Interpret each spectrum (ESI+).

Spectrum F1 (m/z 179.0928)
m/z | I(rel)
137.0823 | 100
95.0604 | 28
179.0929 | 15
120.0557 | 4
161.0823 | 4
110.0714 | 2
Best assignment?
The ion is C8H11N4O+. Confidence 1.00. Observed at 12 s.
Peak assignments: 95.0604 = C5H7N2+ (C3H4N2O lost); 120.0557 = C6H6N3+ (C2H5NO lost); 137.0823 = C6H9N4+ (C2H2O lost); 179.0929 = C8H11N4O+ (precursor)

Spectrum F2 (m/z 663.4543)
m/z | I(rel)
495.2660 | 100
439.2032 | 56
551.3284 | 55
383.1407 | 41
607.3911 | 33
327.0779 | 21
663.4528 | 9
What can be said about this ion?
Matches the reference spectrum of Tris(2,4-di-tert-butylphenyl)phosphate. Formula C42H63O4P, ion [M+H]+, structure CC(C)(C)c1ccc(OP(=O)(Oc2ccc(C(C)(C)C)cc2C(C)(C)C)Oc2ccc(C(C)(C)C)cc2C(C)(C)C)c(C(C)(C)C)c1. (Organic acids and derivatives > Organic phosphoric acids and derivatives). Observed at 33 s.
Peak assignments: 383.1407 = C22H24O4P+; 439.2032 = C26H32O4P+; 495.2660 = C30H40O4P+ (C12H24 lost); 551.3284 = C34H48O4P+ (C8H16 lost); 607.3911 = C38H56O4P+ (C4H8 lost); 663.4528 = C42H64O4P+ (precursor)

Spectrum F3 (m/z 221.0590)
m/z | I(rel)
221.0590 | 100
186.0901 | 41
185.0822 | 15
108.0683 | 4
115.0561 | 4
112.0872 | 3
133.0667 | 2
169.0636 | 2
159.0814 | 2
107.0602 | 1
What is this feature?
C10H10ClN4+; most likely C10H9ClN4 as [M+H]+. No structure assigned. Confidence 0.97. Observed at 38 s.
Possible structures for C10H9ClN4 [M+H]+ (probability): 4-N-(6-chloropyridazin-3-yl)benzene-1,4-diamine, Nc1ccc(Nc2ccc(Cl)nn2)cc1: 20%; 4-N-(5-chloropyrimidin-2-yl)benzene-1,4-diamine, Nc1ccc(Nc2ncc(Cl)cn2)cc1: 4%; Nc1ccc(Nc2nccc(Cl)n2)cc1 (in silico): 3%; something else: 73%
Peak assignments: 108.0683 = C6H8N2+•; 185.0822 = C10H9N4+ (HCl lost); 186.0901 = C10H10N4+•; 221.0590 = C10H10ClN4+ (precursor)

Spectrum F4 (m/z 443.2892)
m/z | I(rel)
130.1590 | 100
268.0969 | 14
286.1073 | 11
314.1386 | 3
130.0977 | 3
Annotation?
Unknown. Observed at 55 s.

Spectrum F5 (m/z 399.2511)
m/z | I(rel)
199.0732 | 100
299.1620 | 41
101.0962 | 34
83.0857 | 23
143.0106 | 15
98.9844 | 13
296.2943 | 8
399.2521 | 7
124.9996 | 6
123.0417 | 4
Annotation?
Neutral formula C18H39O7P ([M+H]+); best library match Tri(butoxyethyl)phosphate, SMILES CCCCOCCOP(=O)(OCCOCCCC)OCCOCCCC. Observed at 363 s.
Peak assignments: 83.0857 = C6H11+; 98.9844 = H4O4P+; 101.0962 = C6H13O+; 124.9996 = C2H6O4P+; 143.0106 = C2H8O5P+; 199.0732 = C6H16O5P+; 299.1620 = C12H28O6P+ (C6H12O lost); 399.2521 = C18H40O7P+ (precursor)

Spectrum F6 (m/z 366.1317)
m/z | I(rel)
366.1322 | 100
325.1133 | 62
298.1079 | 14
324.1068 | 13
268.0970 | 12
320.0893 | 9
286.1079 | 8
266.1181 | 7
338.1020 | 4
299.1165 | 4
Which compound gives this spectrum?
Not annotated. Observed at 48 s.

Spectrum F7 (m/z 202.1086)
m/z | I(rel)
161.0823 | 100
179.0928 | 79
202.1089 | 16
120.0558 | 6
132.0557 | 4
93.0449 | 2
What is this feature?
The ion is C10H12N5+. Confidence 1.00. Observed at 8 s.
Peak assignments: 120.0558 = C6H6N3+ (C4H6N2 lost); 161.0823 = C8H9N4+ (C2H3N lost); 202.1089 = C10H12N5+ (precursor)

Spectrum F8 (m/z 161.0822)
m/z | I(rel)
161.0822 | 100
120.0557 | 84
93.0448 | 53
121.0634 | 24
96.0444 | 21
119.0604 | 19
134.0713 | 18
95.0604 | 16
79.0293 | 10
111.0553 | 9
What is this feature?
The ion is C8H9N4+. Confidence 1.00. Observed at 18 s.
Peak assignments: 79.0293 = C4H3N2+ (C4H6N2 lost); 93.0448 = C5H5N2+ (C3H4N2 lost); 95.0604 = C5H7N2+ (C3H2N2 lost); 119.0604 = C7H7N2+ (CH2N2 lost); 120.0557 = C6H6N3+ (C2H3N lost); 121.0634 = C6H7N3+•; 134.0713 = C7H8N3+ (HCN lost); 161.0822 = C8H9N4+ (precursor)

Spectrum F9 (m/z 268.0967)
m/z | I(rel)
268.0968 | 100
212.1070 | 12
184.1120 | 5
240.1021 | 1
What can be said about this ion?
The ion is C16H14NO3+. Likely class: Coumarins and derivatives. Confidence 1.00. Observed at 48 s.
Possible structures (probability): Coumarin 343, O=C(O)c1cc2cc3c4c(c2oc1=O)CCCN4CCC3 as [M+H-H2O]+: 30%; Cc1cc(=O)oc2c1c(=O)n1c3c(cccc23)CCC1 as [M+H]+: 4%; something else: 66%
Peak assignments: 184.1120 = C13H14N+ (C3O3 lost); 212.1070 = C14H14NO+ (C2O2 lost); 240.1021 = C15H14NO2+ (CO lost); 268.0968 = C16H14NO3+ (precursor)

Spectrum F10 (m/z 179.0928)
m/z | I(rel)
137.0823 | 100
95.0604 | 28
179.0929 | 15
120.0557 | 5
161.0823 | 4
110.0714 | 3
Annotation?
The ion is C8H11N4O+. Confidence 1.00. Observed at 18 s.
Peak assignments: 95.0604 = C5H7N2+ (C3H4N2O lost); 120.0557 = C6H6N3+ (C2H5NO lost); 137.0823 = C6H9N4+ (C2H2O lost); 179.0929 = C8H11N4O+ (precursor)

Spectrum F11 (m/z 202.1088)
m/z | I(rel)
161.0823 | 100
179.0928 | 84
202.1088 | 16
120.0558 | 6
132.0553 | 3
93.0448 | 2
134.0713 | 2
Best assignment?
The ion is C10H12N5+. Confidence 1.00. Observed at 14 s.
Peak assignments: 120.0558 = C6H6N3+ (C4H6N2 lost); 161.0823 = C8H9N4+ (C2H3N lost); 202.1088 = C10H12N5+ (precursor)

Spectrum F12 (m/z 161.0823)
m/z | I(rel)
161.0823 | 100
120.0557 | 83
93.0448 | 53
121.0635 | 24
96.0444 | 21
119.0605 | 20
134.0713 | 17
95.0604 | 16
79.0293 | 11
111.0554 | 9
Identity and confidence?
The ion is C8H9N4+. Confidence 1.00. Observed at 28 s.
Peak assignments: 79.0293 = C4H3N2+ (C4H6N2 lost); 93.0448 = C5H5N2+ (C3H4N2 lost); 95.0604 = C5H7N2+ (C3H2N2 lost); 119.0605 = C7H7N2+ (CH2N2 lost); 120.0557 = C6H6N3+ (C2H3N lost); 121.0635 = C6H7N3+•; 134.0713 = C7H8N3+ (HCN lost); 161.0823 = C8H9N4+ (precursor)

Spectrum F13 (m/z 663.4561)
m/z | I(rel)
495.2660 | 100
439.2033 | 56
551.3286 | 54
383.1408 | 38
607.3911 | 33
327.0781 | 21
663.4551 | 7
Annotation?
Tris(2,4-di-tert-butylphenyl)phosphate, C42H63O4P, [M+H]+, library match (level 2). SMILES CC(C)(C)c1ccc(OP(=O)(Oc2ccc(C(C)(C)C)cc2C(C)(C)C)Oc2ccc(C(C)(C)C)cc2C(C)(C)C)c(C(C)(C)C)c1. Class: Organic phosphoric acids and derivatives. Observed at 42 s.
Peak assignments: 383.1408 = C22H24O4P+; 439.2033 = C26H32O4P+; 495.2660 = C30H40O4P+ (C12H24 lost); 551.3286 = C34H48O4P+ (C8H16 lost); 607.3911 = C38H56O4P+ (C4H8 lost); 663.4551 = C42H64O4P+ (precursor)

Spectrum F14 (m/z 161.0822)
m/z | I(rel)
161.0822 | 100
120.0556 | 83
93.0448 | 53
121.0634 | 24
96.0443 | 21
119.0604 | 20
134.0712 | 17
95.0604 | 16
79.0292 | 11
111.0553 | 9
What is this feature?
The ion is C8H9N4+. Confidence 1.00. Observed at 13 s.
Peak assignments: 79.0292 = C4H3N2+ (C4H6N2 lost); 93.0448 = C5H5N2+ (C3H4N2 lost); 95.0604 = C5H7N2+ (C3H2N2 lost); 119.0604 = C7H7N2+ (CH2N2 lost); 120.0556 = C6H6N3+ (C2H3N lost); 121.0634 = C6H7N3+•; 134.0712 = C7H8N3+ (HCN lost); 161.0822 = C8H9N4+ (precursor)

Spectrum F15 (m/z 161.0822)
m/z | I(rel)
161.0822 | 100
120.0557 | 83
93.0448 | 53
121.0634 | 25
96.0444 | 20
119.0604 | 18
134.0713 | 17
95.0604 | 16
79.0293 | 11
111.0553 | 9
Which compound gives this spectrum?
The ion is C8H9N4+. Confidence 1.00. Observed at 23 s.
Peak assignments: 79.0293 = C4H3N2+ (C4H6N2 lost); 93.0448 = C5H5N2+ (C3H4N2 lost); 95.0604 = C5H7N2+ (C3H2N2 lost); 119.0604 = C7H7N2+ (CH2N2 lost); 120.0557 = C6H6N3+ (C2H3N lost); 121.0634 = C6H7N3+•; 134.0713 = C7H8N3+ (HCN lost); 161.0822 = C8H9N4+ (precursor)

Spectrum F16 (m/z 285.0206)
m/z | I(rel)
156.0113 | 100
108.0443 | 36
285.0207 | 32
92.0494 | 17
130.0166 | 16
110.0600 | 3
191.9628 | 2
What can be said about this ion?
C10H9ClN4O2S, seen as [M+H]+. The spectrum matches Sulfachloropyridazine, Nc1ccc(S(=O)(=O)Nc2ccc(Cl)nn2)cc1 (MSI level 2). Class: Benzenoids / Benzene and substituted derivatives. Observed at 39 s.
Peak assignments: 92.0494 = C6H6N+ (C4H4ClN3O2S lost); 108.0443 = C6H6NO+ (C4H4ClN3OS lost); 110.0600 = C6H8NO+ (C4H2ClN3OS lost); 130.0166 = C4H5ClN3+ (C6H5NO2S lost); 156.0113 = C6H6NO2S+ (C4H4ClN3 lost); 285.0207 = C10H10ClN4O2S+ (precursor)

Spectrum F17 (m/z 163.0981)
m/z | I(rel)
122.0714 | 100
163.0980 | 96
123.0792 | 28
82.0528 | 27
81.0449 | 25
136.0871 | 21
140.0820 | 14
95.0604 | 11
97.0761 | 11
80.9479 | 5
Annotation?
The ion is C8H11N4+. Confidence 1.00. Observed at 364 s.
Peak assignments: 81.0449 = C4H5N2+ (C4H6N2 lost); 95.0604 = C5H7N2+ (C3H4N2 lost); 97.0761 = C5H9N2+ (C3H2N2 lost); 122.0714 = C6H8N3+ (C2H3N lost); 123.0792 = C6H9N3+•; 136.0871 = C7H10N3+ (HCN lost); 163.0980 = C8H11N4+ (precursor)

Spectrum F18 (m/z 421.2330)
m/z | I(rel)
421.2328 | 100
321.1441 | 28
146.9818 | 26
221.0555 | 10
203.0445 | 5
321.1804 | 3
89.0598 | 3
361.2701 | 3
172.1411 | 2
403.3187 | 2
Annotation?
C18H39NaO7P+; most likely C18H39O7P as [M+Na]+. No structure assigned. Confidence 0.97. Observed at 363 s.
Possible structures for C18H39O7P [M+Na]+ (probability): Tri(butoxyethyl)phosphate, CCCCOCCOP(=O)(OCCOCCCC)OCCOCCCC: 17%; something else: 83%
Peak assignments: 89.0598 = C4H9O2+; 146.9818 = C2H5NaO4P+; 203.0445 = C6H13NaO4P+; 221.0555 = C6H15NaO5P+; 321.1441 = C12H27NaO6P+ (C6H12O lost); 321.1804 = C13H31NaO5P+ (C5H8O2 lost); 421.2328 = C18H39NaO7P+ (precursor)

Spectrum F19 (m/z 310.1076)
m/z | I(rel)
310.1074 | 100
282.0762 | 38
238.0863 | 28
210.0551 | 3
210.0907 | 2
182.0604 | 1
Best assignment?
Best ion formula, uncertain: C18H16NO4+. Confidence 0.58. Observed at 56 s.
Peak assignments: 210.0551 = C13H8NO2+ (C5H8O2 lost); 210.0907 = C14H12NO+ (C4H4O3 lost); 238.0863 = C15H12NO2+ (C3H4O2 lost); 282.0762 = C16H12NO4+ (C2H4 lost); 310.1074 = C18H16NO4+ (precursor)

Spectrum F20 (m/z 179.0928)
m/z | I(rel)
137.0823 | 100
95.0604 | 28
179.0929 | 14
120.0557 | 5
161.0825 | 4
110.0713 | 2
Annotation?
The ion is C8H11N4O+. Confidence 1.00. Observed at 2 s.
Peak assignments: 95.0604 = C5H7N2+ (C3H4N2O lost); 120.0557 = C6H6N3+ (C2H5NO lost); 137.0823 = C6H9N4+ (C2H2O lost); 179.0929 = C8H11N4O+ (precursor)

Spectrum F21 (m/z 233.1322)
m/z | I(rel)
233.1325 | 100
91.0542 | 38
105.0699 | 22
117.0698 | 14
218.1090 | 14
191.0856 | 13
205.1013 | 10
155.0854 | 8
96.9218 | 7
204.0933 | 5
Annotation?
The ion is C18H17+. Confidence 1.00. Observed at 56 s.
Peak assignments: 91.0542 = C7H7+ (C11H10 lost); 105.0699 = C8H9+ (C10H8 lost); 117.0698 = C9H9+ (C9H8 lost); 155.0854 = C12H11+ (C6H6 lost); 191.0856 = C15H11+ (C3H6 lost); 204.0933 = C16H12+•; 205.1013 = C16H13+ (C2H4 lost); 218.1090 = C17H14+•; 233.1325 = C18H17+ (precursor)

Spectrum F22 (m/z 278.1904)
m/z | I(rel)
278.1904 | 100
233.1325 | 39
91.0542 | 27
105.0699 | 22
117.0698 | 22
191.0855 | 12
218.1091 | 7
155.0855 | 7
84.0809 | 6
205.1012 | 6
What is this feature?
Neutral formula C20H23N ([M+H]+); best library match Amitriptyline, SMILES c12ccccc1CCc1ccccc1C2=CCCN(C)C. Observed at 69 s.
Peak assignments: 84.0809 = C5H10N+ (C15H14 lost); 91.0542 = C7H7+ benzyl/tropylium; 105.0699 = C8H9+ (C12H15N lost); 117.0698 = C9H9+ (C11H15N lost); 155.0855 = C12H11+ (C8H13N lost); 191.0855 = C15H11+ (C5H13N lost); 205.1012 = C16H13+ (C4H11N lost); 218.1091 = C17H14+•; 233.1325 = C18H17+ (C2H7N lost); 278.1904 = C20H24N+ (precursor)

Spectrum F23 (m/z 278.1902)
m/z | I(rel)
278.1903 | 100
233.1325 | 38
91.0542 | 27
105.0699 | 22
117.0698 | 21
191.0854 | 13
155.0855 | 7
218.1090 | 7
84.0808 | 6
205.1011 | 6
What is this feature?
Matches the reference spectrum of Amitriptyline. Formula C20H23N, ion [M+H]+, structure C(CC=C1c2ccccc2CCc2ccccc21)N(C)C. (Dibenzocycloheptenes). Observed at 56 s.
Peak assignments: 84.0808 = C5H10N+ (C15H14 lost); 91.0542 = C7H7+ benzyl/tropylium; 105.0699 = C8H9+ (C12H15N lost); 117.0698 = C9H9+ (C11H15N lost); 155.0855 = C12H11+ (C8H13N lost); 191.0854 = C15H11+ (C5H13N lost); 205.1011 = C16H13+ (C4H11N lost); 218.1090 = C17H14+•; 233.1325 = C18H17+ (C2H7N lost); 278.1903 = C20H24N+ (precursor)

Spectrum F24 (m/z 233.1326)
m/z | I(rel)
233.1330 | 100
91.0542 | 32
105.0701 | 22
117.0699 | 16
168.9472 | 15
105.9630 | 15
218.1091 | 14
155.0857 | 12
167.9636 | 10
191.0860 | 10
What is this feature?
The ion is C18H17+. Confidence 0.99. Observed at 67 s.
Peak assignments: 91.0542 = C7H7+ (C11H10 lost); 105.0701 = C8H9+ (C10H8 lost); 117.0699 = C9H9+ (C9H8 lost); 155.0857 = C12H11+ (C6H6 lost); 191.0860 = C15H11+ (C3H6 lost); 218.1091 = C17H14+•; 233.1330 = C18H17+ (precursor)

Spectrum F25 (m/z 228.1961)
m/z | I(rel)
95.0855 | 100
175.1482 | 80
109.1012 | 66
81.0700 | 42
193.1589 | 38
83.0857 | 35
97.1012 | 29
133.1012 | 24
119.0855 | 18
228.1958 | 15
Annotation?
The ion is C13H26NO2+. Likely class: Fatty Acyls. Confidence 1.00. Observed at 313 s.
Peak assignments: 81.0700 = C6H9+ (C7H17NO2 lost); 83.0857 = C6H11+ (C7H15NO2 lost); 95.0855 = C7H11+ (C6H15NO2 lost); 97.1012 = C7H13+ (C6H13NO2 lost); 109.1012 = C8H13+ (C5H13NO2 lost); 119.0855 = C9H11+ (C4H15NO2 lost); 133.1012 = C10H13+ (C3H13NO2 lost); 175.1482 = C13H19+ (2 H2O + NH3 lost); 193.1589 = C13H21O+ (H2O + NH3 lost); 228.1958 = C13H26NO2+ (precursor)

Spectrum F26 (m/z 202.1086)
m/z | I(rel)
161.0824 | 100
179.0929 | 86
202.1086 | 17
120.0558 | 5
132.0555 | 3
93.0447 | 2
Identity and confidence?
The ion is C10H12N5+. Confidence 1.00. Observed at 19 s.
Peak assignments: 120.0558 = C6H6N3+ (C4H6N2 lost); 161.0824 = C8H9N4+ (C2H3N lost); 202.1086 = C10H12N5+ (precursor)

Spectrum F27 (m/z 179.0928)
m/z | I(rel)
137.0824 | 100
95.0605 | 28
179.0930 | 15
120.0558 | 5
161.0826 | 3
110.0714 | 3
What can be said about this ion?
The ion is C8H11N4O+. Confidence 1.00. Observed at 28 s.
Peak assignments: 95.0605 = C5H7N2+ (C3H4N2O lost); 120.0558 = C6H6N3+ (C2H5NO lost); 137.0824 = C6H9N4+ (C2H2O lost); 179.0930 = C8H11N4O+ (precursor)

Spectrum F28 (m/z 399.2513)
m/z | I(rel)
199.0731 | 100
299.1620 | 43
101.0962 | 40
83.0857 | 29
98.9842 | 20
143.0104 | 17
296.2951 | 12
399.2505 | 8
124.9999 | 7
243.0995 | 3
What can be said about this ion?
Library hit: Tri(butoxyethyl)phosphate; C18H39O7P; [M+H]+; CCCCOCCOP(=O)(OCCOCCCC)OCCOCCCC. Compound class: Organic acids and derivatives > Organic phosphoric acids and derivatives. Observed at 358 s.
Peak assignments: 83.0857 = C6H11+; 98.9842 = H4O4P+; 101.0962 = C6H13O+; 124.9999 = C2H6O4P+; 143.0104 = C2H8O5P+; 199.0731 = C6H16O5P+; 243.0995 = C8H20O6P+ (C10H20O lost); 299.1620 = C12H28O6P+ (C6H12O lost); 399.2505 = C18H40O7P+ (precursor)

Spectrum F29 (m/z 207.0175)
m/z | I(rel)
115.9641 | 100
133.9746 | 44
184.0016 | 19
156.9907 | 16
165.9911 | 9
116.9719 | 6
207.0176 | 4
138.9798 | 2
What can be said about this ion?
No annotation. Observed at 63 s.

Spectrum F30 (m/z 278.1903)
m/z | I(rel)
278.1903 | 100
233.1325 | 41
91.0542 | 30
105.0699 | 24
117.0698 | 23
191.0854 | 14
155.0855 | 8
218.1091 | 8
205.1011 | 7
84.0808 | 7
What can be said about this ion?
Level 2: Amitriptyline | C20H23N | [M+H]+ | CN(C)CCC=C1c2ccccc2CCc2ccccc21 A positional isomer or stereoisomer could give the same spectrum. (Dibenzocycloheptenes). Observed at 63 s.
Peak assignments: 84.0808 = C5H10N+ (C15H14 lost); 91.0542 = C7H7+ benzyl/tropylium; 105.0699 = C8H9+ (C12H15N lost); 117.0698 = C9H9+ (C11H15N lost); 155.0855 = C12H11+ (C8H13N lost); 191.0854 = C15H11+ (C5H13N lost); 205.1011 = C16H13+ (C4H11N lost); 218.1091 = C17H14+•; 233.1325 = C18H17+ (C2H7N lost); 278.1903 = C20H24N+ (precursor)

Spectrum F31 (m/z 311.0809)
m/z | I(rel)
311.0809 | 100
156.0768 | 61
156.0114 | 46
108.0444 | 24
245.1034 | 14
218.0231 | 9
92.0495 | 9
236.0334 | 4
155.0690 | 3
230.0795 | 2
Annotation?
[M+H]+, C12H14N4O4S, c1(OC)cc(NS(=O)(=O)c2ccc(N)cc2)nc(OC)n1, Sulfadimethoxine [level 2]. Compound class: Benzene and substituted derivatives. Observed at 45 s.
Peak assignments: 92.0495 = C6H6N+; 108.0444 = C6H6NO+; 156.0114 = C6H6NO2S+ (C6H9N3O2 lost); 156.0768 = C6H10N3O2+ (C6H5NO2S lost); 218.0231 = C6H8N3O4S+ (C6H7N lost); 245.1034 = C12H13N4O2+ (H2O2S lost); 311.0809 = C12H15N4O4S+ (precursor)

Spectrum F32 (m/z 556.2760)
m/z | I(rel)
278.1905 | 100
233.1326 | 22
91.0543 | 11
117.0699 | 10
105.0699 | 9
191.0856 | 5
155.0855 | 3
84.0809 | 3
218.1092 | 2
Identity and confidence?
Level 4: C27H42NO11+. Observed at 58 s.
Peak assignments: 91.0543 = C7H7+; 105.0699 = C8H9+; 117.0699 = C9H9+; 191.0856 = C15H11+; 233.1326 = C18H17+; 278.1905 = C20H24N+

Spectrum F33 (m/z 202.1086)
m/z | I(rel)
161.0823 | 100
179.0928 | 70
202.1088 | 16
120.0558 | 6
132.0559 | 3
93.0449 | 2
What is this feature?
The ion is C10H12N5+. Confidence 1.00. Observed at 3 s.
Peak assignments: 120.0558 = C6H6N3+ (C4H6N2 lost); 161.0823 = C8H9N4+ (C2H3N lost); 202.1088 = C10H12N5+ (precursor)

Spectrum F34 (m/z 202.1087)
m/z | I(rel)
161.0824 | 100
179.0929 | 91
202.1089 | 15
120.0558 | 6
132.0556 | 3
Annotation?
The ion is C10H12N5+. Confidence 1.00. Observed at 24 s.
Peak assignments: 120.0558 = C6H6N3+ (C4H6N2 lost); 161.0824 = C8H9N4+ (C2H3N lost); 202.1089 = C10H12N5+ (precursor)

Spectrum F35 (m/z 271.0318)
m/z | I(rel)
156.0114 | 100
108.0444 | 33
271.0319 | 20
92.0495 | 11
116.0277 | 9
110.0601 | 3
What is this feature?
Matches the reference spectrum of sulfamethizole. Formula C9H10N4O2S2, ion [M+H]+, structure Cc1nnc(NS(=O)(=O)c2ccc(N)cc2)s1. Class: Benzenoids / Benzene and substituted derivatives. Observed at 44 s.
Peak assignments: 92.0495 = C6H6N+ (C3H5N3O2S2 lost); 108.0444 = C6H6NO+ (C3H5N3OS2 lost); 110.0601 = C6H8NO+ (C3H3N3OS2 lost); 116.0277 = C3H6N3S+ (C6H5NO2S lost); 156.0114 = C6H6NO2S+ (C3H5N3S lost); 271.0319 = C9H11N4O2S2+ (precursor)

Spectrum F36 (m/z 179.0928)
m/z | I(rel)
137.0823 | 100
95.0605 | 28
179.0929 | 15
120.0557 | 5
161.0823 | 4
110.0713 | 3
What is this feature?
The ion is C8H11N4O+. Confidence 1.00. Observed at 7 s.
Peak assignments: 95.0605 = C5H7N2+ (C3H4N2O lost); 120.0557 = C6H6N3+ (C2H5NO lost); 137.0823 = C6H9N4+ (C2H2O lost); 179.0929 = C8H11N4O+ (precursor)

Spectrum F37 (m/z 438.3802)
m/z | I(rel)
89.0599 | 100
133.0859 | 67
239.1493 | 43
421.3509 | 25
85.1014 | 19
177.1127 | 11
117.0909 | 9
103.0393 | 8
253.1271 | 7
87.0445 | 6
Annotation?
C23H52NO6+; most likely C23H48O6 as [M+NH4]+. No structure assigned. Likely class: Organooxygen compounds. Confidence 0.97. Observed at 363 s.
Possible structures for C23H48O6 [M+NH4]+ (probability): 2-[2-[2-[2-(2-tridecoxyethoxy)ethoxy]ethoxy]ethoxy]ethanol, CCCCCCCCCCCCCOCCOCCOCCOCCOCCO: 30%; something else: 70%
Peak assignments: 85.1014 = C6H13+; 87.0445 = C4H7O2+; 103.0393 = C4H7O3+; 117.0909 = C6H13O2+; 239.1493 = C10H23O6+ (C13H29N lost)

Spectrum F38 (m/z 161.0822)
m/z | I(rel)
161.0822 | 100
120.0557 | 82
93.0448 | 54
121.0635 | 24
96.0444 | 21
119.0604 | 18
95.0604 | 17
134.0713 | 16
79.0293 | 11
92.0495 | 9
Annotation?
The ion is C8H9N4+. Confidence 1.00. Observed at 8 s.
Peak assignments: 79.0293 = C4H3N2+ (C4H6N2 lost); 92.0495 = C6H6N+ (C2H3N3 lost); 93.0448 = C5H5N2+ (C3H4N2 lost); 95.0604 = C5H7N2+ (C3H2N2 lost); 119.0604 = C7H7N2+ (CH2N2 lost); 120.0557 = C6H6N3+ (C2H3N lost); 121.0635 = C6H7N3+•; 134.0713 = C7H8N3+ (HCN lost); 161.0822 = C8H9N4+ (precursor)

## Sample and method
MS platform: Q Exactive
Run type: pooled QC
Method: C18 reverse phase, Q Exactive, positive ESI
Study: Lab ETNP 2017 and 2018
